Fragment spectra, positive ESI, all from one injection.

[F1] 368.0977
pic 132.0455 / 4
pic 160.0400 / 6 C9H6NO2+
pic 178.0503 / 64 C9H8NO3+
pic 179.0546 / 6
pic 188.0349 / 11 C10H6NO3+
pic 206.0451 / 100 C10H8NO4+
pic 207.0502 / 8
pic 207.9921 / 6
Identity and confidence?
C16H18NO9+; most likely C16H17NO9 as [M+H]+. No structure assigned. tR 0.7 min.
Candidates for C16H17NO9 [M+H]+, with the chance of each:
- Xanthurenate-8-O-glucoside, O=C(O)c1cc(O)c2cccc(OC3OC(CO)C(O)C(O)C3O)c2n1 (19%)
- O=C(O)c1cc(OC2OC(CO)C(O)C(O)C2O)c2cccc(O)c2n1 (3%)
- something else (78%)

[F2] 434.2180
pic 70.0655 / 7 C4H8N+
pic 107.0489 / 6 C7H7O+
pic 127.0390 / 2 C6H7O3+
pic 145.0492 / 3 C6H9O4+
pic 254.1541 / 5 C17H20NO+
pic 272.1649 / 45 C17H22NO2+
pic 273.1682 / 8
pic 416.2080 / 3 C23H30NO6+ loss of H2O
pic 434.2176 / 100 C23H32NO7+ (precursor)
Best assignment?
Ion formula C23H32NO7+; adduct and structure open. tR 1.0 min.

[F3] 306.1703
pic 100.0757 / 6 C5H10NO+
pic 111.0797 / 9 C7H11O+
pic 123.0434 / 100 C7H7O2+
pic 124.0460 / 12
pic 215.1415 / 7
pic 233.1175 / 6 C14H17O3+ loss of C3H7NO
pic 244.1320 / 8 C15H18NO2+ loss of C2H6O2
pic 262.1435 / 60 C15H20NO3+ loss of C2H4O
pic 288.1561 / 10
pic 306.1710 / 52 C17H24NO4+ (precursor)
Identity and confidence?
Ion formula C17H24NO4+; adduct and structure open. tR 1.2 min.

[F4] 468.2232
pic 123.0435 / 16 C7H7O2+
pic 233.1175 / 4 C14H17O3+
pic 262.1440 / 41 C15H20NO3+
pic 263.1479 / 7
pic 288.1598 / 9 C17H22NO3+
pic 306.1704 / 41 C17H24NO4+
pic 307.1724 / 9
pic 450.2130 / 13 C23H32NO8+ loss of H2O
pic 451.2171 / 4
pic 468.2231 / 100 C23H34NO9+ (precursor)
Annotation?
Ion formula probably C23H34NO9+. tR 1.2 min.

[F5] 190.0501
pic 89.0391 / 5 C7H5+
pic 116.0499 / 18 C8H6N+ loss of C2H2O3
pic 144.0441 / 11 C9H6NO+ loss of CH2O2
pic 162.0551 / 100 C9H8NO2+ loss of CO
pic 163.0592 / 7
Annotation?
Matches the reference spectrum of Kynurenic acid. Formula C10H7NO3, ion [M+H]+, structure O=c1cc(C(=O)O)[nH]c2ccccc12. Alternative with the same formula: 1-oxo-1,2-dihydroisoquinoline-3-carboxylic acid (O=C(O)c1cc2ccccc2c(=O)[nH]1). Compound class: Organoheterocyclic compounds > Quinolines and derivatives. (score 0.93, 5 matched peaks). tR 1.4 min.

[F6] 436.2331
pic 70.0661 / 4
pic 107.0498 / 3 C7H7O+
pic 256.1689 / 11 C17H22NO+
pic 257.1740 / 5
pic 274.1802 / 27 C17H24NO2+
pic 275.1843 / 3
pic 418.2227 / 25 C23H32NO6+ loss of H2O
pic 419.2263 / 8
pic 420.2247 / 1
pic 436.2326 / 100 C23H34NO7+ (precursor)
Which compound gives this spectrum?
C23H34NO7+; most likely C23H33NO7 as [M+H]+. No structure assigned. tR 1.7 min.

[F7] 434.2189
pic 107.0488 / 4 C7H7O+
pic 163.0391 / 2 C9H7O3+
pic 272.1650 / 54 C17H22NO2+
pic 273.1675 / 11
pic 314.1740 / 2 C19H24NO3+
pic 434.2177 / 100 C23H32NO7+ (precursor)
Identity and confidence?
C23H32NO7+; most likely C23H31NO7 as [M+H]+. No structure assigned. tR 2.2 min.

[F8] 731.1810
pic 163.0383 / 11 C9H7O3+
pic 377.0840 / 100 C16H18NaO9+
pic 378.0874 / 16
Annotation?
Ion formula C32H36NaO18+; adduct and structure open. Likely class: Organooxygen compounds. tR 2.2 min.

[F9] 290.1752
pic 107.0490 / 100 C7H7O+
pic 108.0523 / 7
pic 111.0801 / 10 C7H11O+
pic 163.0389 / 4 C9H7O3+
pic 217.1228 / 14 C14H17O2+ loss of C3H7NO
pic 228.1372 / 6 C15H18NO+ loss of C2H6O2
pic 246.1495 / 64 C15H20NO2+ loss of C2H4O
pic 247.1542 / 7
pic 272.1633 / 11 C17H22NO2+ loss of H2O
pic 290.1736 / 52 C17H24NO3+ (precursor)
Which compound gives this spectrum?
Ion formula C17H24NO3+; adduct and structure open. tR 2.2 min.

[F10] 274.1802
pic 70.0652 / 17 C4H8N+
pic 107.0485 / 18 C7H7O+
pic 126.0911 / 8 C7H12NO+
pic 136.1112 / 8 C9H14N+
pic 145.0658 / 4
pic 150.1269 / 5 C10H16N+
pic 167.1308 / 3
pic 244.1696 / 3 C16H22NO+ loss of CH2O
pic 256.1694 / 22 C17H22NO+ loss of H2O
pic 274.1798 / 100 C17H24NO2+ (precursor)
Annotation?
C17H24NO2+; most likely C17H23NO2 as [M+H]+. No structure assigned. tR 3.1 min.

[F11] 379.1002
pic 185.0417 / 16 C6H10NaO5+
pic 217.0470 / 59 C10H10NaO4+
pic 218.0491 / 9
pic 234.0175 / 4
pic 235.0568 / 4 C10H12NaO5+
pic 251.0247 / 8
pic 269.0337 / 14
pic 287.0441 / 21
pic 288.0498 / 5
pic 379.1009 / 100 C16H20NaO9+ (precursor)
Identity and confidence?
C16H20NaO9+; most likely C16H20O9 as [M+Na]+. No structure assigned. tR 3.1 min.

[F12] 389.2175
pic 107.0853 / 57 C8H11+
pic 121.1014 / 53 C9H13+
pic 133.1013 / 55 C10H13+
pic 149.0965 / 46 C10H13O+
pic 149.1327 / 93 C11H17+
pic 151.1122 / 45 C10H15O+
pic 173.1329 / 52 C13H17+
pic 191.1430 / 100 C13H19O+
pic 209.1539 / 73 C13H21O2+
pic 227.1644 / 46 C13H23O3+
What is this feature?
C19H33O8+; most likely C19H32O8 as [M+H]+. No structure assigned. Likely class: Fatty Acyls. tR 3.2 min.

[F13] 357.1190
pic 149.0600 / 19 C9H9O2+
pic 163.0394 / 4
pic 167.0716 / 12
pic 177.0546 / 65 C10H9O3+
pic 178.0561 / 6
pic 195.0644 / 100 C10H11O4+
pic 196.0672 / 9
Annotation?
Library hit: Gentiopicroside; C16H20O9; [M+H]+; OC1C(O)C(CO)OC(OC2OC=C3C(=O)OCC=C3C2C=C)C1O. No standard was run, so an isomer is possible. Compound class: Organic oxygen compounds / Organooxygen compounds. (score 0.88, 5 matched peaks). tR 3.3 min.

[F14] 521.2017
pic 103.0540 / 10 C8H7+
pic 131.0490 / 100 C9H7O+
pic 132.0519 / 10
pic 133.0637 / 7
pic 161.0595 / 19 C10H9O2+
pic 163.0752 / 26 C10H11O2+
What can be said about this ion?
Ion formula C26H33O11+; adduct and structure open. tR 3.3 min.

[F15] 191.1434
pic 105.0700 / 55 C8H9+ loss of C5H10O
pic 107.0852 / 22 C8H11+ loss of C5H8O
pic 115.0527 / 29
pic 117.0689 / 23 C9H9+ loss of C4H10O
pic 119.0865 / 23
pic 129.0692 / 21 C10H9+ loss of C3H10O
pic 131.0842 / 24
pic 133.1009 / 100 C10H13+ loss of C3H6O
pic 143.0858 / 48 C11H11+ loss of C2H8O
pic 145.1012 / 20 C11H13+ loss of C2H6O
Annotation?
Ion formula C13H19O+; adduct and structure open. tR 3.4 min.

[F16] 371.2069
pic 109.0645 / 10 C7H9O+
pic 131.0854 / 16 C10H11+
pic 133.1011 / 100 C10H13+
pic 134.1052 / 9
pic 135.0802 / 14 C9H11O+
pic 145.1015 / 9 C11H13+
pic 149.1318 / 14 C11H17+
pic 173.1324 / 57 C13H17+
pic 177.0548 / 12 C10H9O3+
pic 191.1434 / 35 C13H19O+
What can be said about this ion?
C19H31O7+; most likely C19H30O7 as [M+H]+. No structure assigned. Likely class: Prenol lipids. tR 3.4 min.

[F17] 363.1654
pic 109.0275 / 5 C6H5O2+
pic 109.1008 / 29 C8H13+
pic 137.0960 / 100 C9H13O+
pic 138.0986 / 10
pic 155.1071 / 13 C9H15O2+
pic 165.0912 / 34 C10H13O2+
pic 166.0948 / 5
pic 327.1436 / 4 C16H23O7+ loss of 2 H2O
Best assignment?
Ion formula C16H27O9+; adduct and structure open. tR 3.4 min.

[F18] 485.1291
pic 97.0285 / 4 C5H5O2+
pic 103.0390 / 7 C4H7O3+
pic 127.0384 / 32 C6H7O3+
pic 145.0493 / 10 C6H9O4+
pic 179.0340 / 100 C9H7O4+
pic 180.0376 / 13
What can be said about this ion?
C21H25O13+; most likely C21H24O13 as [M+H]+. No structure assigned. Likely class: Coumarins and derivatives. tR 3.5 min.
Candidates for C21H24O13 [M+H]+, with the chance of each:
- CC(O)(CC(=O)O)CC(=O)OCC1OC(Oc2cc3ccc(=O)oc3cc2O)C(O)C(O)C1O (13%)
- something else (87%)

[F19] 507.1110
pic 136.0744 / 11
pic 175.0399 / 8
pic 201.0152 / 9 C9H6NaO4+
pic 207.0667 / 22
pic 267.0816 / 10 C20H11O+
pic 329.0840 / 53 C12H18NaO9+
pic 330.0877 / 8
pic 445.1064 / 11
pic 447.0887 / 8 C19H20NaO11+ loss of C2H4O2
pic 507.1107 / 100 C21H24NaO13+ (precursor)
What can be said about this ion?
Ion formula C21H24NaO13+; adduct and structure open. tR 3.5 min.
Candidates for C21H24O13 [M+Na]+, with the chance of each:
- CC(O)(CC(=O)O)CC(=O)OCC1OC(Oc2cc3ccc(=O)oc3cc2O)C(O)C(O)C1O (29%)
- something else (71%)

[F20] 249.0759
pic 160.0512 / 16 C10H8O2+•
pic 172.0518 / 10 C11H8O2+•
pic 173.0232 / 24
pic 185.0603 / 15 C12H9O2+ loss of CH2O2 + H2O
pic 188.0468 / 100 C11H8O3+•
pic 189.0512 / 15
pic 203.0705 / 100 C12H11O3+ loss of CH2O2
pic 204.0754 / 12
pic 216.0400 / 9
pic 231.0654 / 28 C13H11O4+ loss of H2O
Which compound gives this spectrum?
Ion formula C13H13O5+; adduct and structure open. tR 3.6 min.

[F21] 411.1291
pic 188.0469 / 12 C11H8O3+•
pic 203.0702 / 71 C12H11O3+
pic 204.0738 / 10
pic 205.0843 / 5
pic 231.0652 / 100 C13H11O4+
pic 232.0685 / 14
pic 249.0756 / 20 C13H13O5+
Annotation?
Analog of Tinnevellin glucoside (COc1cc(OC2OC(CO)C(O)C(O)C2O)cc2cc(C)c(C(C)=O)c(O)c12); mass difference +1.9793, +O -CH2. That gives C19H22O10 ([M+H]+). The scaffold is a hypothesis. tR 3.6 min.

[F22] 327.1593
pic 131.0499 / 17 C9H7O+
pic 133.0646 / 21 C9H9O+
pic 135.0780 / 11
pic 137.0596 / 100 C8H9O2+
pic 138.0634 / 9
pic 145.0656 / 12 C10H9O+
pic 151.0756 / 14 C9H11O2+
pic 163.0745 / 26 C10H11O2+
pic 292.2631 / 10
pic 310.2728 / 9
Annotation?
Ion formula C20H23O4+; adduct and structure open. tR 3.7 min.
Candidates, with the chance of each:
- Secoisolariciresinol, COc1cc(CC(CO)C(CO)Cc2ccc(O)c(OC)c2)ccc1O as [M+H-2H2O]+ (30%)
- COc1ccc2c(c1)CC(C1COc3ccc(OC)cc3C1)CO2 as [M+H]+ (3%)
- something else (67%)

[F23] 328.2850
pic 131.0503 / 9
pic 137.0580 / 50
pic 150.1270 / 22 C10H16N+
pic 274.2549 / 28
pic 292.2641 / 70 C19H34NO+ loss of 2 H2O
pic 293.2665 / 9
pic 310.2748 / 71 C19H36NO2+ loss of H2O
pic 311.2741 / 11
pic 326.2682 / 13
pic 328.2856 / 100 C19H38NO3+ (precursor)
Annotation?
Ion formula C19H38NO3+; adduct and structure open. tR 3.7 min.

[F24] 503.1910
pic 137.0598 / 100 C8H9O2+
pic 161.0596 / 26 C10H9O2+
pic 175.0752 / 32 C11H11O2+
pic 187.0754 / 21 C12H11O2+
pic 199.0744 / 13 C13H11O2+
pic 251.1069 / 35 C17H15O2+
pic 279.1013 / 32 C18H15O3+
pic 280.1085 / 12 C18H16O3+•
pic 291.1031 / 19
pic 311.1275 / 39 C19H19O4+
What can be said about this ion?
Dehydrodiconiferyl alcohol 4-O-beta-D-glucopyranoside, C26H32O11, [M+H-H2O]+, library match (level 2). SMILES COc1cc(C2Oc3c(OC)cc(C=CCO)cc3C2CO)ccc1OC1OC(CO)C(O)C(O)C1O Stereochemistry is not determined. Compound class: Phenylpropanoids and polyketides / 2-arylbenzofuran flavonoids. tR 3.8 min.

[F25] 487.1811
pic 85.0286 / 12 C4H5O2+
pic 103.0392 / 29 C4H7O3+
pic 127.0391 / 100 C6H7O3+
pic 145.0500 / 54 C6H9O4+
pic 303.0517 / 49
pic 304.0595 / 13
pic 324.0255 / 16
pic 325.0293 / 17
pic 377.0207 / 24
pic 395.0254 / 32
Annotation?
Ion formula C22H31O12+; adduct and structure open. tR 3.8 min.

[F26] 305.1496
pic 124.0738 / 7
pic 136.0753 / 100 C8H10NO+
pic 137.0769 / 9
pic 152.0707 / 13 C8H10NO2+
pic 164.0705 / 52 C9H10NO2+
pic 165.0738 / 6
pic 303.0503 / 16
Best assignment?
Ion formula C16H21N2O4+; adduct and structure open. tR 3.9 min.

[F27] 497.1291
pic 203.0703 / 56 C12H11O3+
pic 204.0745 / 9
pic 231.0654 / 100 C13H11O4+
pic 232.0684 / 15
pic 249.0746 / 24 C13H13O5+
pic 250.0776 / 4
Which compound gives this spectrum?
Ion formula C22H25O13+; adduct and structure open. tR 3.9 min.

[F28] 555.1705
pic 203.0712 / 39 C12H11O3+
pic 204.0763 / 5
pic 205.0862 / 7 C12H13O3+
pic 231.0653 / 100 C13H11O4+
pic 232.0684 / 14
pic 249.0758 / 41 C13H13O5+
pic 250.0770 / 6
pic 379.2477 / 11
pic 552.2772 / 5
pic 553.2755 / 9
What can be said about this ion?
Ion formula C25H31O14+; adduct and structure open. tR 4.1 min.

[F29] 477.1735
pic 297.1099 / 11 C16H18NaO4+
pic 298.1137 / 2
pic 315.1209 / 19 C16H20NaO5+
pic 316.1244 / 4
pic 477.1735 / 100 C22H30NaO10+ (precursor)
Annotation?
C22H30NaO10+; most likely C22H30O10 as [M+Na]+. No structure assigned. tR 4.2 min.

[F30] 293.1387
pic 173.0595 / 24 C11H9O2+
pic 187.0751 / 25 C12H11O2+
pic 191.0705 / 15 C11H11O3+
pic 203.0708 / 52 C12H11O3+ loss of C4H10O2
pic 205.0847 / 23 C12H13O3+ loss of C4H8O2
pic 215.0698 / 59 C13H11O3+ loss of C3H10O2
pic 221.0808 / 100 C12H13O4+ loss of C4H8O
pic 233.0809 / 56 C13H13O4+ loss of C3H8O
pic 257.1173 / 28 C16H17O3+ loss of 2 H2O
pic 275.1278 / 17 C16H19O4+ loss of H2O
Identity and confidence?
Ion formula C16H21O5+; adduct and structure open. Likely class: Benzopyrans. tR 4.2 min.

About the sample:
Source given for the study: food metagenome
Mass spectrometer: maXis
Sample: extract: ethanol-water; material: food; method: C18 reverse phase, positive ESI, maXis Impact HD
Study: GFOP - Food - Plate1-26;28
Accession: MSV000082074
